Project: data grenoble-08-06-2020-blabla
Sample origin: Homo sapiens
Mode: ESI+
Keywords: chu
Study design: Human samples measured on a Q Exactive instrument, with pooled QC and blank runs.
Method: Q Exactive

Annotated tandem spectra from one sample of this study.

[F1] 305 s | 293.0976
293.097: 46 <C10H17N2O8+ precursor>, 247.092: 3
160.060: 100 <C6H10NO4+ (*CCN(CC(=O)O)CC(=O)O)>, 132.065: 79 <C5H10NO3+>
114.055: 14 <C5H8NO2+>, 104.071: 3 <C4H10NO2+>
102.055: 6 <C4H8NO2+>, 88.040: 10 <C3H6NO2+>
86.061: 17 <C4H8NO+>, 74.061: 10 <C3H8NO+>
60.045: 5 <C2H6NO+>, 56.050: 5 <C3H6N+>
ID: C10H16N2O8, seen as [M+H]+. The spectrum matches EDTA, O=C(O)CN(CCN(CC(=O)O)CC(=O)O)CC(=O)O (MSI level 2).

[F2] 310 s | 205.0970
205.097: 2 <C11H13N2O2+ precursor>, 188.070: 100 <C11H10NO2+>
170.060: 5 <C11H8NO+>, 159.091: 9 <C10H11N2+>
146.060: 62 <C9H8NO+>, 144.081: 13 <C10H10N+>
132.081: 6 <C9H10N+>, 118.065: 18 <C8H8N+>
91.055: 2
ID: Ion formula C11H13N2O2+; adduct and structure open. Confidence 1.00.

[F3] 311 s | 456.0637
456.063: 100 <C16H18N5O7S2+ precursor>, 396.042: 81
368.047: 7, 324.058: 50
241.038: 13 <C7H13O7S+>, 227.005: 20
199.994: 9, 183.033: 9
181.017: 8, 167.027: 33 <C7H7N2OS+>
166.031: 9, 156.022: 26 <C5H6N3OS+ (*C(=NOC)c1csc(N)n1)>
152.016: 7, 144.022: 9 <C4H6N3OS+>
140.999: 16 <C4H3N3OS+•>, 140.016: 19 <C6H6NOS+>
139.032: 12 <C6H7N2S+>, 126.012: 57 <C4H4N3S+>
125.004: 87 <C4H3N3S+•>, 112.022: 21 <C5H6NS+>
97.011: 12 <C5H5S+>, 85.011: 9 <C4H5S+>
ID: cefotaxime, C16H17N5O7S2, [M+H]+, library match (level 2). SMILES CON=C(C(=O)NC1C(=O)N2C(C(=O)O)=C(COC(C)=O)CSC12)c1csc(N)n1

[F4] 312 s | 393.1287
393.127: 5 <C18H21N2O8+ precursor>, 289.066: 4
217.096: 9, 113.035: 100 <C4H5N2O2+>
105.070: 20 <C8H9+>, 95.024: 14 <C4H3N2O+>
ID: Ion C18H21N2O8+, likely [M+H]+ of C18H20N2O8; structure open. Confidence 0.91.
Possible structures for C18H20N2O8 [M+H]+ (probability): CC(c1ccccc1)n1cncc1C(=O)OC1OC(C(=O)O)C(O)C(O)C1O (in silico): 0.15 | not listed: 0.85

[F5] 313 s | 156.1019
156.102: 20 <C8H14NO2+ precursor>, 139.075: 100 <C8H11O2+>
111.081: 8 <C7H11O+>, 95.086: 26 <C7H11+>
93.070: 8 <C7H9+>, 67.055: 30 <C5H7+>
55.055: 4
ID: Ion formula C8H14NO2+; adduct and structure open. Confidence 0.99.

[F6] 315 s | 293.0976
293.097: 44 <C10H17N2O8+ precursor>, 247.093: 2 <C9H15N2O6+>
160.060: 100 <C6H10NO4+ (*CCN(CC(=O)O)CC(=O)O)>, 132.065: 71 <C5H10NO3+>
114.055: 13 <C5H8NO2+>, 104.071: 2 <C4H10NO2+>
102.055: 5 <C4H8NO2+>, 88.040: 11 <C3H6NO2+>
86.061: 15 <C4H8NO+>, 74.061: 10 <C3H8NO+>
60.045: 5 <C2H6NO+>, 56.050: 6 <C3H6N+>
ID: Level 2: EDTA | C10H16N2O8 | [M+H]+ | O=C(O)CN(CCN(CC(=O)O)CC(=O)O)CC(=O)O

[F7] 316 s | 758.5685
758.568: 68 <C42H81NO8P+ precursor>, 184.073: 100 <C5H15NO4P+>
125.000: 22 <C2H6O4P+>, 104.107: 2
98.985: 4, 86.097: 40 <C5H12N+>
71.074: 4, 60.082: 10 <C3H10N+>
ID: Lipid: PC 34:2 (C42H80NO8P, [M+H]+). Sum composition; the individual chains are not resolved.

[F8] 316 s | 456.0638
456.063: 100 <C16H18N5O7S2+ precursor>, 396.042: 90
324.058: 41, 241.038: 18 <C7H13O7S+>
227.006: 16, 199.995: 11
197.049: 12, 183.033: 9
182.025: 10, 167.027: 34 <C7H7N2OS+>
166.031: 20, 156.022: 31 <C5H6N3OS+ (*C(=NOC)c1csc(N)n1)>
156.011: 10 <C4H4N4OS+•>, 152.016: 7
144.022: 9, 140.999: 16 <C4H3N3OS+•>
140.016: 22 <C6H6NOS+>, 139.032: 13 <C6H7N2S+>
126.012: 57 <C4H4N3S+>, 125.004: 83 <C4H3N3S+•>
112.022: 25 <C5H6NS+>, 97.011: 7 <C5H5S+>
ID: C16H17N5O7S2, seen as [M+H]+. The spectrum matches cefotaxime, CON=C(C(=O)NC1C(=O)N2C(C(=O)O)=C(COC(C)=O)CSC12)c1csc(N)n1 (MSI level 2).
